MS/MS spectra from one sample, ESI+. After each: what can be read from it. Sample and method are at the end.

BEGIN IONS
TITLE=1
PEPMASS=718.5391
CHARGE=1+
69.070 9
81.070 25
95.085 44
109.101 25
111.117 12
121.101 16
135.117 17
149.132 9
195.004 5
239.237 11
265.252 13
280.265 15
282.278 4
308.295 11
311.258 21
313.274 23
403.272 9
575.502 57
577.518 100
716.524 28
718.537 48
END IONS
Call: Level 3: PE 34:1 | C39H76NO8P | [M+H]+. Retention time: 1145 s.
Peaks:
69.070 C5H9+
81.070 C6H9+
95.085 C7H11+
109.101 C8H13+
111.117 C8H15+
121.101 C9H13+
135.117 C10H15+
149.132 C11H17+
239.237 C16H31O+
265.252 C18H33O+
280.265 C18H34NO+
282.278 C18H36NO+
308.295 C20H38NO+
311.258 C19H35O3+
313.274 C19H37O3+
575.502 C37H67O4+
577.518 C37H69O4+
718.537 precursor

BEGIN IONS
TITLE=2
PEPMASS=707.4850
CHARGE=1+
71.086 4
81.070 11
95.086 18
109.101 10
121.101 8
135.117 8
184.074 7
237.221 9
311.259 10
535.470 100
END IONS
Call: C37H72O10P+; most likely C37H71O10P as [M+H]+. No structure assigned. Retention time: 1128 s.
Peaks:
71.086 C5H11+
81.070 C6H9+
95.086 C7H11+
109.101 C8H13+
121.101 C9H13+
135.117 C10H15+
237.221 C16H29O+
311.259 C19H35O3+
535.470 C34H63O4+

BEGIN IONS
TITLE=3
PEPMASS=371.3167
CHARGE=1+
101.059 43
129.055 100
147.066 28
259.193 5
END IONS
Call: Ion formula C22H43O4+; adduct and structure open. Retention time: 1127 s.
Peaks:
101.059 C5H9O2+
129.055 C6H9O3+
147.066 C6H11O4+

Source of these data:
Organism: Vibrio
Instrument: impact II
Study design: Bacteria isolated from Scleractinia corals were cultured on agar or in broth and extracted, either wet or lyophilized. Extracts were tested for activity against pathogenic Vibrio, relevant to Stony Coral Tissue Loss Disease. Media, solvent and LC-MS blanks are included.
Medium: agar
Extract: Wet
Strain: Cn-5-10
Project: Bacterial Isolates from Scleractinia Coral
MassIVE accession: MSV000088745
